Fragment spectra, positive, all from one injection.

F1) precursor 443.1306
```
{72.0810, 59}
{137.0594, 32}
{145.0283, 227} C9H5O2+
{177.0545, 999} C10H9O3+
{178.0578, 108}
{189.0521, 46} C9H10NaO3+
{248.0652, 491} C11H13NaO5+•
{249.0700, 80}
{250.1433, 115}
{267.1698, 344}
{268.1732, 57}
{443.1297, 224} precursor
```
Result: Likely formula C21H24O9 ([M+Na]+, ion C21H24NaO9+). Class: Cinnamic acids and derivatives. RT = 180 s

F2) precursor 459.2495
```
{69.0702, 48} C5H9+
{70.0655, 64} C4H8N+
{72.0810, 50} C4H10N+
{86.0965, 999} C5H12N+
{87.0997, 60}
{103.1230, 53} C5H15N2+
{137.0596, 311} C8H9O2+
{179.0701, 69} C10H11O3+
{264.1590, 289} C15H22NO3+
{265.1620, 40}
{281.1853, 639} C15H25N2O3+
{282.1886, 104}
{459.2480, 209} precursor
```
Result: Likely formula C25H34N2O6 ([M+H]+, ion C25H35N2O6+). Class: Phenols. RT = 180 s.
Possible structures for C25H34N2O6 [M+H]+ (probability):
  COc1cc(CCC(=O)NCCCCCNC(=O)CCc2ccc(O)c(OC)c2)ccc1O (in silico) 0.16
  COc1ccc(CCC(=O)NCCCCCNC(=O)CCc2ccc(OC)c(O)c2)cc1O (in silico) 0.04
  something else 0.80

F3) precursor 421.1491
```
{70.0655, 34}
{86.0965, 65}
{137.0597, 95} C8H9O2+
{151.0390, 165} C8H7O3+
{151.0752, 39}
{165.0546, 98} C9H9O3+
{167.0703, 44} C9H11O3+
{178.0624, 34}
{179.0702, 423} C10H11O3+
{180.0737, 46}
{197.0802, 38}
{225.0758, 999} C11H13O5+
{226.0795, 130}
{357.1331, 50} C20H21O6+ (CH2O2 + H2O lost)
```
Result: The ion is C21H25O9+. RT = 181 s

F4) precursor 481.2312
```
{69.0702, 9} C5H9+
{70.0655, 113} C4H8N+
{72.0810, 53} C4H10N+
{84.0446, 13} C4H6NO+
{84.0809, 23} C5H10N+
{86.0965, 180} C5H12N+
{102.0547, 10} C4H8NO2+
{110.0713, 40}
{116.0704, 30} C5H10NO2+
{120.0807, 81}
{129.1020, 12} C6H13N2O+
{136.0752, 20} C8H10NO+
{137.0598, 31} C8H9O2+
{140.0682, 14} C5H11NNaO2+
{177.0547, 9} C10H9O3+
{215.1397, 12}
{244.0934, 10} C12H15NNaO3+
{256.0606, 23} C14H10NO4+
{298.1075, 23} C17H16NO4+
{316.1389, 10}
{379.1006, 13}
{481.2311, 999} precursor
```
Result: Likely formula C25H34N2O6 ([M+Na]+, ion C25H34N2NaO6+). Class: Phenols. Another ion of the same compound would help confirm this. RT = 181 s

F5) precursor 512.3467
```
{70.0654, 600} C4H8N+
{72.0811, 41} C4H10N+
{86.0965, 450} C5H12N+
{89.0598, 36}
{120.0808, 65}
{143.1178, 139} C7H15N2O+
{171.1127, 106} C8H15N2O2+
{229.1546, 999} C11H21N2O3+
{230.1580, 125}
{342.2380, 50} C17H32N3O4+
```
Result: Likely formula C25H45N5O6 ([M+H]+, ion C25H46N5O6+). RT = 181 s

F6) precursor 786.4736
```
{70.0655, 272} C4H8N+
{72.0809, 106} C4H10N+
{84.0445, 103} C4H6NO+
{86.0965, 970} C5H12N+
{101.0709, 255} C4H9N2O+
{105.0659, 73} C3H9N2O2+
{118.0862, 101} C5H12NO2+
{120.0807, 74}
{136.0755, 75} C8H10NO+
{141.1022, 83} C7H13N2O+
{155.1176, 128} C8H15N2O+
{181.0606, 78} C8H9N2O3+
{183.1129, 123} C9H15N2O2+
{200.1393, 999} C9H18N3O2+
{201.1239, 51} C9H17N2O3+
{201.1424, 72}
{216.0980, 313}
{228.1343, 546} C10H18N3O3+
{311.1723, 85}
{324.1924, 60}
{329.1809, 154}
{341.2187, 295}
```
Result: The ion is C35H64N9O11+. Class: Carboxylic acids and derivatives. RT = 182 s

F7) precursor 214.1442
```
{70.0655, 443} C4H8N+
{71.0859, 47} C5H11+
{81.0701, 238} C6H9+
{99.0805, 51} C6H11O+
{116.0706, 999} C5H10NO2+ (C6H10O lost)
{117.0742, 57}
{168.1382, 74} C10H18NO+ (CH2O2 lost)
{214.1438, 120} precursor
```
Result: Likely formula C11H19NO3 ([M+H]+, ion C11H20NO3+). Class: Carboxylic acids and derivatives. RT = 183 s.
Possible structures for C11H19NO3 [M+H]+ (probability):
  1-(4-methylpentanoyl)pyrrolidine-2-carboxylic acid, CC(C)CCC(=O)N1CCCC1C(=O)O (in silico) 0.11
  1-hexanoylpyrrolidine-2-carboxylic acid, CCCCCC(=O)N1CCCC1C(=O)O 0.08
  something else 0.81

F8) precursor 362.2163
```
{57.0704, 135} C4H9+
{70.0653, 131}
{73.0287, 444} C3H5O2+
{79.0545, 158} C6H7+
{81.0701, 177} C6H9+
{86.0966, 130}
{93.0699, 213} C7H9+
{95.0855, 116} C7H11+
{107.0854, 164} C8H11+
{115.0387, 163} C5H7O3+
{121.1011, 174} C9H13+
{125.0598, 162} C7H9O2+
{133.1012, 158} C10H13+
{135.1168, 999} C10H15+
{149.1330, 152} C11H17+
{175.1118, 169} C12H15O+
{177.1275, 229} C12H17O+
{195.1379, 979} C12H19O2+
{196.1411, 177}
{273.1843, 254}
{291.1948, 299}
{309.2047, 141}
```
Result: Likely formula C17H28O7 ([M+NH4]+, ion C17H32NO7+). RT = 183 s.
Possible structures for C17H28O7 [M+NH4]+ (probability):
  CCC=CCC1C(CC(=O)O)CCC1OC1OCC(O)C(O)C1O (in silico) 0.12
  something else 0.88

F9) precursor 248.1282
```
{70.0655, 583} C4H8N+ pyrrolinium (proline/pyrrolidine immonium)
{105.0699, 331} C8H9+
{106.0734, 34}
{116.0706, 999} C5H10NO2+
{117.0743, 54}
{124.0869, 86}
{202.1225, 110} C13H16NO+ (CH2O2 lost)
{248.1279, 172} precursor
```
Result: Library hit: O=C(O)C1CCCN1C(=O)CCc1ccccc1; C14H17NO3; [M+H]+. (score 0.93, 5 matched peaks). RT = 190 s

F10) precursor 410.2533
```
{60.0813, 191} C3H10N+
{70.0655, 32}
{85.0285, 999} C4H5O2+
{86.0318, 41}
{100.0756, 62} C5H10NO+
{123.0440, 326} C7H7O2+
{144.1018, 58} C7H14NO2+
{145.0282, 34}
{147.0440, 92} C9H7O2+
{149.0597, 107} C9H9O2+
{163.0754, 124} C10H11O2+
{177.0546, 171} C10H9O3+
{221.1536, 48} C14H21O2+
{235.1442, 45}
{249.1483, 388} C15H21O3+
{250.1517, 72}
{267.1585, 40}
{351.1799, 92} C19H27O6+ (C3H9N lost)
{392.3266, 38}
{410.2538, 674} precursor
```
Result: Level 3: CAR 15:4;O2 | C22H35NO6 | [M+H]+. Only the carbons, unsaturation and extra oxygens of the chain are known. RT = 190 s

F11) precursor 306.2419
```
{58.0656, 135} C3H8N+
{81.0700, 29} C6H9+
{91.0542, 505} C7H7+
{92.0575, 32}
{93.0699, 23} C7H9+
{95.0855, 27} C7H11+
{109.1012, 22} C8H13+
{135.1166, 25} C10H15+
{214.1800, 265} C12H24NO2+ (C7H8 lost)
{215.1831, 33}
{306.2419, 999} precursor
```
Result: Likely formula C19H32NO2 ([M]+, ion C19H32NO2+). RT = 191 s.
Possible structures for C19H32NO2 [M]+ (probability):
  C[N+](C)(CCCCCCCCCC(=O)O)Cc1ccccc1 (in silico) 0.21
  something else 0.79

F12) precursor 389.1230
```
{70.0654, 69}
{104.0706, 316}
{107.0491, 79} C7H7O+
{121.0647, 94} C8H9O+
{133.0284, 72} C8H5O2+
{137.0597, 80} C8H9O2+
{149.0598, 728} C9H9O2+
{150.0671, 116} C9H10O2+•
{153.0546, 100} C8H9O3+
{161.0597, 680} C10H9O2+
{162.0634, 65}
{175.0752, 71} C11H11O2+
{177.0185, 77} C9H5O4+
{181.0493, 152} C9H9O4+
{195.0651, 460} C10H11O4+
{203.0701, 474} C12H11O3+
{285.1118, 75} C17H17O4+
{311.0904, 493} C18H15O5+ (C2H6O3 lost)
{312.0943, 101}
{328.0938, 80}
{371.1126, 999} C20H19O7+ (H2O lost)
{372.1161, 249}
```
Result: Likely formula C20H20O8 ([M+H]+, ion C20H21O8+). RT = 191 s

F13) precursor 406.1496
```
{70.0655, 41}
{86.0965, 52}
{107.0490, 41} C7H7O+
{121.0649, 44} C8H9O+
{137.0598, 42} C8H9O2+
{149.0597, 475} C9H9O2+
{150.0676, 75}
{153.0546, 64} C8H9O3+
{161.0597, 358} C10H9O2+
{175.0755, 43} C11H11O2+
{181.0497, 42} C9H9O4+
{195.0650, 453} C10H11O4+
{196.0687, 54}
{203.0701, 472} C12H11O3+
{204.0736, 71}
{221.0804, 88} C12H13O4+
{285.1116, 68} C17H17O4+
{311.0903, 285} C18H15O5+ (C2H9NO3 lost)
{312.0944, 61}
{371.1125, 999} C20H19O7+ (H2O + NH3 lost)
{372.1160, 233}
{388.2858, 51}
```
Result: Likely formula C20H20O8 ([M+NH4]+, ion C20H24NO8+). RT = 192 s

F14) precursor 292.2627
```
{58.0656, 141} C3H8N+
{91.0542, 493} C7H7+
{92.0576, 34}
{200.2008, 250} C12H26NO+ (C7H8 lost)
{201.2043, 36}
{292.2629, 999} precursor
```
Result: Likely formula C19H34NO ([M]+, ion C19H34NO+). Class: Benzene and substituted derivatives. RT = 194 s.
Possible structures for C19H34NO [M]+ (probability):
  C[N+](C)(CCCCCCCCCCO)Cc1ccccc1 (in silico) 0.22
  something else 0.78

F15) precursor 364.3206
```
{57.0703, 15}
{58.0656, 87} C3H8N+
{69.0701, 16} C5H9+
{70.0655, 26} C4H8N+
{72.0811, 16} C4H10N+
{81.0701, 36} C6H9+
{86.0966, 43} C5H12N+
{91.0543, 384} C7H7+
{92.0575, 15}
{95.0855, 37} C7H11+
{109.1012, 16} C8H13+
{120.0806, 31}
{149.0234, 33}
{167.0704, 26}
{213.1275, 52}
{231.1376, 46}
{254.2474, 34} C16H32NO+
{256.2623, 55} C16H34NO+
{272.2579, 142} C16H34NO2+ (C7H8 lost)
{273.2617, 33}
{347.1833, 15}
{364.3209, 999} precursor
```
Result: The ion is C23H42NO2+. RT = 199 s

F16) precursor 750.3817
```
{70.0655, 411} C4H8N+
{72.0812, 116} C4H10N+
{86.0966, 854} C5H12N+
{120.0807, 907}
{130.0649, 156} C9H8N+
{132.0808, 130} C9H10N+
{136.0754, 101} C8H10NO+
{137.0598, 183} C8H9O2+
{144.0808, 140} C10H10N+
{159.0918, 999} C10H11N2+
{160.0957, 117}
{180.1017, 194} C10H14NO2+
{235.1070, 209} C12H15N2O3+
{263.1029, 486}
{301.1536, 548} C17H21N2O3+
{303.1705, 122} C17H23N2O3+
{318.1806, 416} C17H24N3O3+
{320.1240, 574}
{323.1236, 133}
{387.2022, 153}
{405.2131, 176}
{433.2084, 123} C21H29N4O6+
```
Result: Likely formula C38H51N7O9 ([M+H]+, ion C38H52N7O9+). RT = 205 s

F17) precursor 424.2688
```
{59.0497, 88} C3H7O+
{60.0813, 224} C3H10N+
{69.0703, 38}
{70.0655, 95} C4H8N+
{72.0811, 171} C4H10N+
{81.0701, 71} C6H9+
{85.0285, 999} C4H5O2+
{86.0967, 157} C5H12N+
{95.0856, 108} C7H11+
{123.0441, 442} C7H7O2+
{131.0705, 59} C6H11O3+
{137.0597, 80} C8H9O2+
{145.0283, 174} C9H5O2+
{147.0442, 294} C9H7O2+
{149.0597, 74} C9H9O2+
{163.0760, 118} C10H11O2+
{177.0547, 361} C10H9O3+
{263.1635, 380} C16H23O3+
{323.0917, 69}
{365.1953, 75} C20H29O6+ (C3H9N lost)
{369.2398, 56}
{424.2708, 731} precursor
```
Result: acylcarnitine; CAR 16:4;O2; C23H37NO6; [M+H]+. RT = 206 s

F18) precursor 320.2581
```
{58.0656, 154} C3H8N+
{91.0542, 496} C7H7+
{92.0575, 35}
{109.1012, 22} C8H13+
{123.1165, 15}
{228.1959, 255} C13H26NO2+ (C7H8 lost)
{229.1993, 37}
{320.2581, 999} precursor
```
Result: Likely formula C20H34NO2 ([M]+, ion C20H34NO2+). Class: Benzene and substituted derivatives. RT = 209 s.
Possible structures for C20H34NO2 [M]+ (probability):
  C[N+](C)(CCCCCCCCCCC(=O)O)Cc1ccccc1 (in silico) 0.17
  something else 0.83

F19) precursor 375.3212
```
{69.0702, 78} C5H9+
{70.0655, 155} C4H8N+
{72.0810, 567} C4H10N+
{79.0544, 84} C6H7+
{81.0700, 232} C6H9+
{86.0965, 189} C5H12N+
{93.0701, 150} C7H9+
{95.0855, 162} C7H11+
{97.0645, 80} C6H9O+
{107.0852, 132} C8H11+
{109.0647, 205} C7H9O+
{109.1010, 170} C8H13+
{121.1010, 204} C9H13+
{123.1167, 72} C9H15+
{135.1165, 142} C10H15+
{145.1015, 82} C11H13+
{245.1177, 85}
{322.2733, 248} C20H36NO2+ (2 H2O + NH3 lost)
{340.2859, 159} C20H38NO3+ (H2O + NH3 lost)
{356.2700, 81}
{357.3130, 264} C20H41N2O3+ (H2O lost)
{375.3217, 999} precursor
```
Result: Likely formula C20H42N2O4 ([M+H]+, ion C20H43N2O4+). RT = 209 s.
Possible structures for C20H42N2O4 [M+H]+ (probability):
  NCCCCNC(=O)CCCCCCCC(O)C(O)CCCCCCO (in silico) 0.17
  something else 0.83

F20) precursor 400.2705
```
{60.0812, 197} C3H10N+
{67.0545, 95} C5H7+
{70.0654, 101} C4H8N+
{72.0810, 999} C4H10N+
{73.0650, 149} C4H9O+
{81.0700, 131} C6H9+
{85.0285, 535} C4H5O2+
{93.0700, 99} C7H9+
{95.0855, 208} C7H11+
{109.1011, 150} C8H13+
{119.0855, 128} C9H11+
{175.1480, 111} C13H19+
{185.1320, 108} C14H17+
{203.1431, 137} C14H19O+
{221.1536, 265} C14H21O2+
{267.2312, 119} C17H31O2+
{348.2896, 232}
{365.3171, 241}
{366.3001, 420}
{383.3271, 363}
{384.3103, 142}
{400.2700, 904} precursor
```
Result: CAR 14:2;O2, C21H37NO6, [M+H]+; acylcarnitine by its class-specific fragments. Only the carbons, unsaturation and extra oxygens of the chain are known. RT = 213 s

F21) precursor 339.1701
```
{137.0597, 139} C8H9O2+
{144.0808, 999} C10H10N+
{145.0842, 109}
{161.1073, 78} C10H13N2+
{339.1705, 49} precursor
```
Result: Likely formula C20H22N2O3 ([M+H]+, ion C20H23N2O3+). RT = 217 s.
Possible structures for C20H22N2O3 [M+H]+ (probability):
  COc1cc(CCC(=O)NCCc2c[nH]c3ccccc23)ccc1O (in silico) 0.21
  something else 0.79

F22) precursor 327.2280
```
{70.0654, 421} C4H8N+
{81.0702, 72} C6H9+
{86.0965, 440} C5H12N+
{95.0857, 41} C7H11+
{116.0706, 999} C5H10NO2+
{117.0741, 43}
{168.1385, 124} C10H18NO+
{184.1697, 96} C11H22NO+
{196.1334, 88} C11H18NO2+
{212.1641, 59} C12H22NO2+
{310.2729, 48}
```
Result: Likely formula C17H30N2O4 ([M+H]+, ion C17H31N2O4+). Class: Carboxylic acids and derivatives. RT = 225 s

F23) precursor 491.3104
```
{69.0703, 88} C5H9+
{82.0653, 71} C5H8N+
{84.0809, 999} C5H10N+
{86.0965, 178} C5H12N+
{100.1121, 153} C6H14N+
{128.0706, 222} C6H10NO2+
{128.1070, 168} C7H14NO+
{130.0863, 552} C6H12NO2+
{166.1592, 224} C11H20N+
{183.1856, 244} C11H23N2+
{192.1382, 74} C12H18NO+
{201.1274, 73} C14H17O+
{210.1493, 69} C12H20NO2+
{255.1700, 372} C13H23N2O3+
{327.1944, 162} C21H27O3+
{404.2303, 102} C22H32N2O5+•
{405.2372, 98} C22H33N2O5+ (C5H10O lost)
{410.2693, 87} C26H36NO3+ (CH7NO3 lost)
{455.2905, 87} C27H39N2O4+ (2 H2O lost)
{473.3009, 849} C27H41N2O5+ (H2O lost)
{474.3041, 315}
{491.3101, 191} precursor
```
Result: Ion formula probably C27H43N2O6+. RT = 237 s

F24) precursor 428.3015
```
{60.0812, 279} C3H10N+
{67.0545, 73} C5H7+
{81.0700, 122} C6H9+
{83.0856, 71} C6H11+
{85.0285, 863} C4H5O2+
{93.0699, 111} C7H9+
{95.0855, 107} C7H11+
{107.0856, 101} C8H11+
{109.1012, 61} C8H13+
{119.0855, 72} C9H11+
{121.1011, 269} C9H13+
{133.1011, 115} C10H13+
{135.1167, 117} C10H15+
{137.0961, 77} C9H13O+
{144.1019, 76} C7H14NO2+
{147.1170, 113} C11H15+
{213.1638, 100} C16H21+
{231.1745, 65} C16H23O+
{249.1848, 272} C16H25O2+
{356.2663, 245}
{374.2756, 103}
{428.3008, 999} precursor
```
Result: Level 3: CAR 16:2;O2 | C23H41NO6 | [M+H]+. RT = 242 s

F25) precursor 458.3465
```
{60.0812, 151} C3H10N+
{67.0546, 65} C5H7+
{69.0702, 57} C5H9+
{81.0700, 136} C6H9+
{85.0285, 999} C4H5O2+
{86.0318, 41}
{93.0699, 37}
{95.0856, 135} C7H11+
{107.0853, 57} C8H11+
{109.1012, 100} C8H13+
{121.1013, 60} C9H13+
{123.1168, 46} C9H15+
{133.1011, 45} C10H13+
{135.1168, 42} C10H15+
{144.1018, 45} C7H14NO2+
{145.0494, 119} C6H9O4+
{149.0960, 90} C10H13O+
{149.1326, 31}
{159.1166, 37}
{189.1276, 37}
{447.3454, 34}
{458.3482, 678} precursor
```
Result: CAR 18:1;O2, C25H47NO6, [M+H]+; acylcarnitine by its class-specific fragments. RT = 244 s

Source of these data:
Organism or sample type: Mus musculus
Mass spectrometer: Q Exactive
Sample: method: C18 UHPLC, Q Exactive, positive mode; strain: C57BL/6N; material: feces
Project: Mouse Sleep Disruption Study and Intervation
